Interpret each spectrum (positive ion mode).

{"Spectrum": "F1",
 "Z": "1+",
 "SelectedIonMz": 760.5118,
 "ions": [[57.0701,47,"C4H9+"],[67.0543,54,"C5H7+"],[69.0699,28,"C5H9+"],[71.0855,52,"C5H11+"],[81.0699,93,"C6H9+"],[83.0855,44,"C6H11+"],[85.1011,37,"C6H13+"],[93.0699,17,"C7H9+"],[95.0855,100,"C7H11+"],[97.1011,27,"C7H13+"],[109.1011,60,"C8H13+"],[121.1011,16,"C9H13+"],[123.1167,39,"C9H15+"],[137.1324,19,"C10H17+"],[239.2367,18,"C16H31O+"],[313.2733,18,"C19H37O3+"],[350.2685,18,"C21H36NO3+"],[575.5031,92,"C37H67O4+ loss of C3H8NO6P"]]}
Result: PS 34:2, C40H74NO10P, [M+H]+; phosphatidylserine by its class-specific fragments. It comes off at 339 s.

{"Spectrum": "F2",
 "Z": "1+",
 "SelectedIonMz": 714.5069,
 "ions": [[57.0701,14,"C4H9+"],[67.0544,49,"C5H7+"],[69.0700,32,"C5H9+"],[71.0856,19,"C5H11+"],[81.0699,67,"C6H9+"],[83.0855,34,"C6H11+"],[93.0699,31,"C7H9+"],[95.0855,66,"C7H11+"],[97.1014,28,"C7H13+"],[107.0855,16,"C8H11+"],[109.1012,42,"C8H13+"],[121.1012,43,"C9H13+"],[123.1168,32,"C9H15+"],[135.1168,33,"C10H15+"],[184.0735,27,"C5H15NO4P+"],[237.2209,16,"C16H29O+"],[303.2142,14],[573.4882,100,"C37H65O4+ loss of C2H8NO4P"]]}
Result: Ion formula C39H73NO8P+; adduct and structure open. Estimated probability 1.00. It comes off at 283 s.

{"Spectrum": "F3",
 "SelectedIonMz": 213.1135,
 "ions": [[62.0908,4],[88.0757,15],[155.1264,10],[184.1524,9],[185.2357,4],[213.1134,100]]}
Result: No confident match or formula. It comes off at 321 s.

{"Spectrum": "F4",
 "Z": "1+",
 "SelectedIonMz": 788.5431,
 "ions": [[57.0701,32,"C4H9+"],[67.0543,53,"C5H7+"],[69.0700,37,"C5H9+"],[71.0856,46,"C5H11+"],[81.0699,98,"C6H9+"],[83.0855,44,"C6H11+"],[85.1012,34,"C6H13+"],[93.0698,18,"C7H9+"],[95.0855,90,"C7H11+"],[97.1012,44,"C7H13+"],[109.1012,54,"C8H13+"],[111.1167,19,"C8H15+"],[121.1011,23,"C9H13+"],[123.1168,40,"C9H15+"],[135.1167,24,"C10H15+"],[137.1324,18,"C10H17+"],[350.2684,17,"C21H36NO3+"],[603.5344,100,"C39H71O4+ loss of C3H8NO6P"]]}
Result: Fragments are those of a phosphatidylserine. Mass fits PS 36:2, C42H78NO10P, as [M+H]+. Only the total of carbons and double bonds is known. It comes off at 346 s.

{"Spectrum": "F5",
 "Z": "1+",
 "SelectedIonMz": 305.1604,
 "ions": [[85.8731,2],[89.9228,2],[123.0551,3,"C6H7N2O+ loss of C9H14N2O2"],[137.0708,7,"C7H9N2O+ loss of C8H12N2O2"],[139.0750,2],[140.0704,10,"C7H10NO2+ loss of C8H11N3O"],[165.1019,5,"C9H13N2O+ loss of C6H8N2O2"],[204.2580,2],[217.7536,2],[217.7660,2],[231.1130,2,"C13H15N2O2+ loss of C2H6N2O"],[260.1396,3,"C14H18N3O2+ loss of CH3NO"],[262.1184,47,"C13H16N3O3+ loss of C2H5N"],[277.1656,7,"C14H21N4O2+ loss of CO"],[288.1345,11,"C15H18N3O3+ loss of NH3"],[305.1605,100,"precursor"]]}
Result: Tentative composition C15H21N4O3+. Estimated probability 0.67. It comes off at 344 s.

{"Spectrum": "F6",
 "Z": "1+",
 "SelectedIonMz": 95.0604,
 "ions": [[67.0543,3],[68.0495,4,"C4H6N+ loss of HCN"],[78.0338,4,"C5H4N+ loss of NH3"],[95.0604,100,"precursor"]]}
Result: C5H7N2+; most likely C5H6N2 as [M+H]+. No structure assigned. Estimated probability 0.99. It comes off at 296 s.
Chance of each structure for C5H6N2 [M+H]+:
  2-Aminopyridine, Nc1ccccn1: 41%
  3-Pyridinamine, Nc1cccnc1: 4%
  4-aminopyridine, N=c1cc[nH]cc1: 3%
  other: 52%

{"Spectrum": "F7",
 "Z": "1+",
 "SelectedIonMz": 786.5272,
 "ions": [[67.0543,67,"C5H7+"],[69.0699,48,"C5H9+"],[81.0699,97,"C6H9+"],[83.0855,49,"C6H11+"],[93.0699,28,"C7H9+"],[95.0855,100,"C7H11+"],[97.1012,39,"C7H13+"],[107.0855,23,"C8H11+"],[109.1012,61,"C8H13+"],[111.1169,18,"C8H15+"],[121.1012,42,"C9H13+"],[123.1167,32,"C9H15+"],[135.1167,38,"C10H15+"],[149.1325,24,"C11H17+"],[263.2367,19,"C18H31O+"],[265.2523,23,"C18H33O+"],[339.2886,17,"C21H39O3+"],[601.5192,90,"C39H69O4+ loss of C3H8NO6P"]]}
Result: Fragments are those of a phosphatidylserine. Mass fits PS 36:3, C42H76NO10P, as [M+H]+. It comes off at 337 s.

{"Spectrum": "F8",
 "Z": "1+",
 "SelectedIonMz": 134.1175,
 "ions": [[58.0653,33,"C3H8N+ loss of C3H8O2"],[64.9570,16],[69.0039,15],[69.0495,16],[72.0807,36,"C4H10N+ loss of C2H6O2"],[98.0963,58,"C6H12N+ loss of 2 H2O"],[116.1070,29,"C6H14NO+ loss of H2O"],[134.1175,100,"precursor"]]}
Result: C6H16NO2+; most likely C6H15NO2 as [M+H]+. No structure assigned. Estimated probability 0.96. It comes off at 337 s.
Chance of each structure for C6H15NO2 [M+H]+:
  1-(1-hydroxypropan-2-ylamino)propan-2-ol, CC(O)CNC(C)CO: 7%
  2-(3-hydroxypropylamino)propan-1-ol, CC(CO)NCCCO: 5%
  Diisopropanolamine, CC(O)CNCC(C)O: 5%
  other: 83%

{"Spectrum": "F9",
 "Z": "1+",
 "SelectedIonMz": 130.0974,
 "ions": [[52.9056,3],[57.0701,23,"C4H9+ loss of CH3N3O"],[69.0415,3],[70.0651,100,"C4H8N+ loss of CH4N2O"],[71.0491,10,"C4H7O+ loss of CH5N3"],[74.0964,25,"C4H12N+ loss of CN2O"],[84.0443,13,"C4H6NO+ loss of CH6N2"],[86.9908,3],[88.1120,16],[112.0868,10,"C5H10N3+ loss of H2O"],[130.0975,9,"precursor"]]}
Result: C5H12N3O+; most likely C5H11N3O as [M+H]+. No structure assigned. Estimated probability 0.72. It comes off at 339 s.
Chance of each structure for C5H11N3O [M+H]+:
  4-guanidinobutanal, N=C(N)NCCCC=O: 11%
  2-hydroxypyrrolidine-1-carboximidamide, N=C(N)N1CCCC1O: 11%
  other: 78%

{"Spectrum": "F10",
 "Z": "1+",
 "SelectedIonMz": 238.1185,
 "ions": [[69.0036,3],[178.0859,5,"C10H12NO2+ loss of CH4N2O"],[195.1132,5,"C10H15N2O2+ loss of HNCO"],[203.0819,8,"C11H11N2O2+ loss of H2O + NH3"],[221.0923,100,"C11H13N2O3+ loss of NH3"],[226.9315,3],[238.1187,38,"precursor"]]}
Result: Ion formula C11H16N3O3+; adduct and structure open. Estimated probability 0.92. It comes off at 310 s.

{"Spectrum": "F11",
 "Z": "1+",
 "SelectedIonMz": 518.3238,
 "ions": [[60.0810,4,"C3H10N+"],[86.0964,14,"C5H12N+"],[104.1070,67,"C5H14NO+"],[124.9999,3],[184.0734,100],[500.3136,3]]}
Result: Ion formula C24H50NNaO7P+; adduct and structure open. Another ion of the same compound would help confirm this. Estimated probability 0.97. It comes off at 318 s.

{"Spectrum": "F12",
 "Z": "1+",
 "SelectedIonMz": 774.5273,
 "ions": [[57.0701,47,"C4H9+"],[67.0543,47,"C5H7+"],[69.0700,23,"C5H9+"],[71.0856,43,"C5H11+"],[81.0698,88,"C6H9+"],[83.0855,45,"C6H11+"],[85.1014,35,"C6H13+"],[93.0699,16,"C7H9+"],[95.0855,100,"C7H11+"],[97.1011,30,"C7H13+"],[109.1012,57,"C8H13+"],[121.1013,27,"C9H13+"],[123.1168,37,"C9H15+"],[135.1168,20,"C10H15+"],[137.1326,15,"C10H17+"],[327.2903,15,"C20H39O3+"],[350.2689,18,"C21H36NO3+"],[589.5192,91,"C38H69O4+ loss of C3H8NO6P"]]}
Result: Level 3: PS 35:2 | C41H76NO10P | [M+H]+. Sum composition; the individual chains are not resolved. It comes off at 345 s.

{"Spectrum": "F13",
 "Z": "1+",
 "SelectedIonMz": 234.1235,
 "ions": [[115.8688,2],[146.8307,2],[165.0210,2],[173.0809,3],[188.1184,100,"C11H14N3+ loss of CH2O2"],[190.1338,20,"C11H16N3+ loss of CO2"],[197.0780,2],[234.1237,68,"precursor"]]}
Result: C12H16N3O2+; most likely C12H15N3O2 as [M+H]+. No structure assigned. Estimated probability 0.92. It comes off at 300 s.

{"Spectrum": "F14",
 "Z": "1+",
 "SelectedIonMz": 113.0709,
 "ions": [[54.0456,5],[68.0494,6,"C4H6N+ loss of CH3NO"],[68.9375,5],[95.0604,100,"C5H7N2+ loss of H2O"],[113.0708,44,"precursor"]]}
Result: C5H9N2O+; most likely C5H8N2O as [M+H]+. No structure assigned. Estimated probability 0.93. It comes off at 346 s.
Chance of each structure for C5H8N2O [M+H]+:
  (1-Methyl-1H-imidazol-2-yl)methanol, Cn1ccnc1CO: 26%
  OCCc1c[nH]cn1: 5%
  other: 69%

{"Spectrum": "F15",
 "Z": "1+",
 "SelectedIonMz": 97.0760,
 "ions": [[56.0497,4,"C3H6N+ loss of C2H3N"],[69.0448,8,"C3H5N2+ loss of C2H4"],[70.0399,4],[70.0652,8,"C4H8N+ loss of HCN"],[71.8887,3],[77.9577,3],[82.0526,4],[97.0760,100,"precursor"]]}
Result: Ion formula C5H9N2+; adduct and structure open. Estimated probability 1.00. It comes off at 306 s.

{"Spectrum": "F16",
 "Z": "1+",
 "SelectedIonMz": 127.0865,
 "ions": [[58.9666,3],[68.0497,11,"C4H6N+ loss of C2H5NO"],[68.9065,2],[85.0508,7],[107.9880,3],[109.0760,100,"C6H9N2+ loss of H2O"],[127.0865,50,"precursor"]]}
Result: C6H11N2O+; most likely C6H10N2O as [M+H]+. No structure assigned. Estimated probability 0.96. It comes off at 340 s.

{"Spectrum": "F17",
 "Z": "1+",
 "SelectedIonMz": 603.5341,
 "ions": [[55.0545,19,"C4H7+"],[57.0701,39,"C4H9+"],[67.0544,64,"C5H7+"],[69.0699,62,"C5H9+"],[71.0856,39,"C5H11+"],[81.0699,100,"C6H9+"],[83.0855,60,"C6H11+"],[85.1012,31,"C6H13+"],[93.0699,26,"C7H9+"],[95.0855,99,"C7H11+"],[97.1012,43,"C7H13+"],[107.0855,21,"C8H11+"],[109.1012,61,"C8H13+"],[111.1168,23,"C8H15+"],[121.1012,37,"C9H13+"],[123.1167,22,"C9H15+"],[135.1168,28,"C10H15+"],[149.1324,14,"C11H17+"]]}
Result: C39H71O4+; most likely C39H72O5 as [M+H-H2O]+. No structure assigned. Estimated probability 0.94. It comes off at 341 s.

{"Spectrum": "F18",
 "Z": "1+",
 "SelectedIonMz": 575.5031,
 "ions": [[55.0545,10,"C4H7+"],[57.0701,44,"C4H9+"],[67.0543,63,"C5H7+"],[69.0700,27,"C5H9+"],[71.0856,50,"C5H11+"],[79.0543,13,"C6H7+"],[81.0699,92,"C6H9+"],[83.0855,32,"C6H11+"],[85.1012,37,"C6H13+"],[93.0699,17,"C7H9+"],[95.0855,100,"C7H11+"],[97.1012,20,"C7H13+"],[107.0855,15,"C8H11+"],[109.1012,48,"C8H13+"],[121.1011,13,"C9H13+"],[123.1167,26,"C9H15+"],[135.1168,11,"C10H15+"],[137.1324,10,"C10H17+"]]}
Result: Ion formula C37H67O4+; adduct and structure open. Estimated probability 1.00. It comes off at 340 s.

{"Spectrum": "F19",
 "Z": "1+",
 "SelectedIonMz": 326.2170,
 "ions": [[59.0495,4,"C3H7O+"],[68.9969,3,"C3HO2+"],[70.0652,15,"C4H8N+"],[72.9515,4],[88.0757,5,"C4H10NO+"],[89.0598,6,"C4H9O2+"],[114.0914,26,"C6H12NO+"],[132.1019,61,"C6H14NO2+ loss of C8H18O5"],[134.9210,4],[146.9160,4],[176.1282,68,"C8H18NO3+ loss of C6H14O4"],[182.0608,3],[220.1543,41,"C10H22NO4+ loss of C4H10O3"],[264.1806,11,"C12H26NO5+ loss of C2H6O2"],[326.2172,100,"precursor"]]}
Result: C14H32NO7+; most likely C14H31NO7 as [M+H]+. No structure assigned. Estimated probability 0.91. It comes off at 334 s.
Chance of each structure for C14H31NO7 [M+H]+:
  OCCOCCNCCOCCOCCOCCOCCO: 21%
  2-[bis[2-[2-(2-hydroxyethoxy)ethoxy]ethyl]amino]ethanol, OCCOCCOCCN(CCO)CCOCCOCCO: 13%
  OCCOCCOCCN(CCOCCO)CCOCCO: 10%
  OCCOCCOCCNCCOCCOCCOCCO: 9%
  other: 47%

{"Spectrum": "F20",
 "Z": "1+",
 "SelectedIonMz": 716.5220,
 "ions": [[57.0701,30,"C4H9+"],[67.0543,37,"C5H7+"],[69.0700,31,"C5H9+"],[71.0856,37,"C5H11+"],[81.0699,68,"C6H9+"],[83.0855,36,"C6H11+"],[85.1012,29,"C6H13+"],[93.0699,15,"C7H9+"],[95.0855,77,"C7H11+"],[97.1011,31,"C7H13+"],[109.1012,42,"C8H13+"],[121.1010,18,"C9H13+"],[123.1168,29,"C9H15+"],[135.1168,21,"C10H15+"],[137.1324,17,"C10H17+"],[184.0734,15,"C5H15NO4P+"],[263.2365,15,"C18H31O+"],[575.5035,100,"C37H67O4+ loss of C2H8NO4P"]]}
Result: Ion formula C39H75NO8P+; adduct and structure open. Estimated probability 1.00. It comes off at 281 s.

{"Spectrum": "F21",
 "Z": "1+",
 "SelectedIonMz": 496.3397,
 "ions": [[86.0964,11,"C5H12N+"],[104.1070,72,"C5H14NO+"],[124.9999,3],[184.0734,100,"C5H15NO4P+"],[258.1101,3],[303.2234,3],[313.2737,3],[478.3284,4,"C24H49NO6P+ loss of H2O"],[496.3375,3,"precursor"]]}
Result: Lipid: LPC 16:0 (C24H50NO7P, [M+H]+). It comes off at 316 s.

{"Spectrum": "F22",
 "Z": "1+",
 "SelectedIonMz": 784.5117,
 "ions": [[67.0543,63,"C5H7+"],[69.0699,26,"C5H9+"],[79.0542,22,"C6H7+"],[81.0699,100,"C6H9+"],[83.0855,25,"C6H11+"],[93.0699,31,"C7H9+"],[95.0855,80,"C7H11+"],[97.1012,17,"C7H13+"],[107.0854,21,"C8H11+"],[109.1011,41,"C8H13+"],[121.1010,28,"C9H13+"],[123.1168,40,"C9H15+"],[133.1012,18,"C10H13+"],[135.1167,23,"C10H15+"],[207.9978,22],[263.2368,24,"C18H31O+"],[350.2691,17,"C21H36NO3+"],[599.5034,64,"C39H67O4+ loss of C3H8NO6P"]]}
Result: Fragments are those of a phosphatidylserine. Mass fits PS 36:4, C42H74NO10P, as [M+H]+. Sum composition; the individual chains are not resolved. It comes off at 337 s.

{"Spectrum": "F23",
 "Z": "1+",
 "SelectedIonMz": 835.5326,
 "ions": [[67.0543,40,"C5H7+"],[69.0699,25,"C5H9+"],[71.0856,55,"C5H11+"],[81.0699,93,"C6H9+"],[83.0855,46,"C6H11+"],[85.1012,30,"C6H13+"],[93.0699,23,"C7H9+"],[95.0855,100,"C7H11+"],[97.1012,26,"C7H13+"],[109.1012,55,"C8H13+"],[121.1012,14,"C9H13+"],[123.1167,35,"C9H15+"],[137.1326,18,"C10H17+"],[184.0732,17,"C9H12O4+•"],[239.2371,18,"C16H31O+"],[303.2164,23,"C16H31O5+"],[313.2732,14,"C19H37O3+"],[575.5036,82,"C37H67O4+"]]}
Result: Lipid PI 34:2 (C43H79O13P, [M+H]+); chains and positions are not fixed. Estimated probability 0.93. It comes off at 344 s.

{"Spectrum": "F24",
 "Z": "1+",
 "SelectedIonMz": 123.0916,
 "ions": [[58.9905,4],[68.9923,4],[69.0601,6],[80.0493,9,"C5H6N+ loss of C2H5N"],[82.0651,16,"C5H8N+ loss of C2H3N"],[101.1074,4],[108.0681,5,"C6H8N2+•"],[123.0917,100,"precursor"]]}
Result: Ion formula C7H11N2+; adduct and structure open. Estimated probability 0.99. It comes off at 306 s.

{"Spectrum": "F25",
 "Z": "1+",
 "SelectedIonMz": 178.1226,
 "ions": [[58.0639,4],[58.0653,18,"C3H8N+ loss of C8H8O"],[63.9392,4],[88.0215,6],[91.0542,5,"C7H7+ loss of C4H9NO"],[119.0491,32,"C8H7O+ loss of C3H9N"],[121.0281,4],[126.9608,4],[178.1228,100,"precursor"]]}
Result: Ion formula C11H16NO+; adduct and structure open. Estimated probability 1.00. It comes off at 317 s.
Chance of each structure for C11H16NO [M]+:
  (2-formylphenyl)methyl-trimethylazanium, C[N+](C)(C)Cc1ccccc1C=O: 29%
  trimethyl(phenacyl)azanium, C[N+](C)(C)CC(=O)c1ccccc1: 18%
  (3-formylphenyl)methyl-trimethylazanium, C[N+](C)(C)Cc1cccc(C=O)c1: 9%
  (4-formylphenyl)methyl-trimethylazanium, C[N+](C)(C)Cc1ccc(C=O)cc1: 5%
  other: 39%

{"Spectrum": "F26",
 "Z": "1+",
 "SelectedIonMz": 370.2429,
 "ions": [[52.8997,3],[70.0652,10,"C4H8N+"],[89.0597,8,"C4H9O2+"],[96.9950,6],[114.0914,26,"C6H12NO+"],[132.1017,3],[136.1219,3],[220.1542,100,"C10H22NO4+ loss of C6H14O4"],[244.8362,4],[347.3612,4],[370.2428,75,"precursor"]]}
Result: C16H36NO8+; most likely C16H35NO8 as [M+H]+. No structure assigned. Estimated probability 0.92. It comes off at 326 s.
Chance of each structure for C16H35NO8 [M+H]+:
  OCCOCCNCCOCCOCCOCCOCCOCCO: 19%
  OCCOCCOCCOCCNCCOCCOCCOCCO: 14%
  OCCOCCOCCN(CCOCCO)CCOCCOCCO: 12%
  OCCOCCOCCOCCN(CCOCCO)CCOCCO (in silico): 3%
  other: 52%

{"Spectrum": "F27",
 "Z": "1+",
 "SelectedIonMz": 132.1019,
 "ions": [[51.9696,4],[100.0757,100,"C5H10NO+ loss of CH4O"],[114.0913,16,"C6H12NO+ loss of H2O"],[115.0992,47],[132.1019,84,"precursor"]]}
Result: C6H14NO2+; most likely C6H13NO2 as [M+H]+. No structure assigned. Estimated probability 0.96. It comes off at 289 s.
Chance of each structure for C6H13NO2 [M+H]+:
  4-ethyl-4-oxidomorpholin-4-ium, CC[N+]1([O-])CCOCC1: 19%
  1-nitrohexane, CCCCCC[N+](=O)[O-]: 4%
  other: 77%

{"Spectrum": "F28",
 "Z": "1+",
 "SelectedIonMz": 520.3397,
 "ions": [[60.0810,3],[86.0964,13,"C5H12N+"],[104.1070,70,"C5H14NO+"],[124.9997,3],[184.0734,100,"C5H15NO4P+"],[502.3296,4]]}
Result: lysophosphatidylcholine; LPC 18:2; C26H50NO7P; [M+H]+. Double-bond position and branching are not determined. It comes off at 316 s.

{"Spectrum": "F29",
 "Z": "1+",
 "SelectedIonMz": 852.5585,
 "ions": [[67.0543,21,"C5H7+"],[69.0699,17,"C5H9+"],[71.0856,21,"C5H11+"],[81.0699,41,"C6H9+"],[83.0855,22,"C6H11+"],[85.1012,15,"C6H13+"],[95.0856,39,"C7H11+"],[97.1011,8,"C7H13+"],[109.1011,23,"C8H13+"],[123.1167,21,"C9H15+"],[135.1168,7,"C10H15+"],[137.1326,10,"C10H17+"],[184.0733,17],[239.2368,12,"C16H31O+"],[263.2373,9,"C18H31O+"],[303.2099,20,"C23H27+"],[303.2318,10,"C20H31O2+"],[575.5034,100,"C37H67O4+"]]}
Result: phosphatidylinositol; PI 34:2; C43H79O13P; [M+NH4]+. It comes off at 344 s.

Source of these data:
Source: Komagataella phaffii
Instrument: Q Exactive HF
Preparation in this study: HILIC separation on ACQUITY UPLC BEH Amide column (2.1 x 150 mm, 1.7 um), 10 mM ammonium formate with 0.125% formic acid, water/acetonitrile gradient; Q Exactive HF data-dependent MS/MS, positive mode.
Method: HILIC BEH Amide, positive mode, Q Exactive HF, ddMS2
Project: Komagataella phaffii metabolites BEH Amide 10mM HCOONH4 17min
Repository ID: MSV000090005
